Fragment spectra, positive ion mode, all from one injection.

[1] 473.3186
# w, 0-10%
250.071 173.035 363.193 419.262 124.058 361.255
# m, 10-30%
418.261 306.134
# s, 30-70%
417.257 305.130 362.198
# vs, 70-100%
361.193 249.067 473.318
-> Likely formula C29H45O3P ([M+H]+, ion C29H46O3P+). RT 11.9 min.
Annotated peaks: 473.318 = C29H46O3P+ precursor; 417.257 = C25H38O3P+ (C4H8 lost); 361.193 = C21H30O3P+; 305.130 = C17H22O3P+; 249.067 = C13H14O3P+; 173.035 = C7H10O3P+
Candidates for C29H45O3P [M+H]+, with the chance of each: 0.25 CC(C)(C)c1ccc(OP(C)(=O)Oc2ccc(C(C)(C)C)cc2C(C)(C)C)c(C(C)(C)C)c1; 0.14 bis(2,4-ditert-butylphenyl) methyl phosphite, COP(Oc1ccc(C(C)(C)C)cc1C(C)(C)C)Oc1ccc(C(C)(C)C)cc1C(C)(C)C; 0.11 Cc1cc(C(C)(C)C)c(OP(O)Oc2ccc(C(C)(C)C)cc2C(C)(C)C)c(C(C)(C)C)c1; 0.50 none of these

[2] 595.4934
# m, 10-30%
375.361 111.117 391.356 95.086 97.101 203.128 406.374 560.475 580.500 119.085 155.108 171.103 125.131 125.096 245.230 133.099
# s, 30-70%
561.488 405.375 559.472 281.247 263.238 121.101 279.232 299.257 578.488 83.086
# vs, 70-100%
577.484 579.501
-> The ion is C36H67O6+. RT 11.9 min.
Annotated peaks: 577.484 = C36H65O5+ (H2O lost); 559.472 = C36H63O4+ (2 H2O lost); 391.356 = C26H47O2+; 299.257 = C18H35O3+; 281.247 = C18H33O2+; 279.232 = C18H31O2+; 263.238 = C18H31O+; 203.128 = C10H19O4+; 125.096 = C8H13O+; 121.101 = C9H13+; 119.085 = C9H11+; 111.117 = C8H15+; 97.101 = C7H13+; 95.086 = C7H11+; 83.086 = C6H11+

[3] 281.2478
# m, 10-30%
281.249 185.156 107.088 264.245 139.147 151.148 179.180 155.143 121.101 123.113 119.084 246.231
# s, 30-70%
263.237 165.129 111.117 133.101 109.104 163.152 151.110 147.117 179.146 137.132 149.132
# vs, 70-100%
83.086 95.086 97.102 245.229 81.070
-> The ion is C18H33O2+. May be an in-source fragment. RT 11.9 min.
Annotated peaks: 281.249 = C18H33O2+ precursor; 263.237 = C18H31O+ (H2O lost); 179.180 = C13H23+; 155.143 = C10H19O+; 151.148 = C11H19+; 149.132 = C11H17+; 147.117 = C11H15+; 137.132 = C10H17+; 133.101 = C10H13+; 121.101 = C9H13+; 111.117 = C8H15+; 95.086 = C7H11+; 83.086 = C6H11+; 81.070 = C6H9+

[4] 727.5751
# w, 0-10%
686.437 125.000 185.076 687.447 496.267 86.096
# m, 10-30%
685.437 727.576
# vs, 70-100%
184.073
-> [M+H]+ of SM 36:3;O2, C41H79N2O6P (rule-based lipid annotation). RT 12.0 min.
Annotated peaks: 727.576 = C41H80N2O6P+ precursor; 184.073 = C5H15NO4P+; 125.000 = C2H6O4P+

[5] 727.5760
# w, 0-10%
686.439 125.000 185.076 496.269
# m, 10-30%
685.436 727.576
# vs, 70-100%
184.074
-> Fragments are those of a sphingomyelin. Mass fits SM 36:3;O2, C41H79N2O6P, as [M+H]+. RT 12.0 min.
Annotated peaks: 727.576 = C41H80N2O6P+ precursor; 184.074 = C5H15NO4P+; 125.000 = C2H6O4P+

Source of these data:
Source: Homo sapiens
Instrument: maXis 4G
Preparation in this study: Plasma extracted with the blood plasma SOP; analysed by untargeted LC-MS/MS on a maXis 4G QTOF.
Clinical group: healthy
Material: blood plasma
Title: Nobel twin study blood plasma
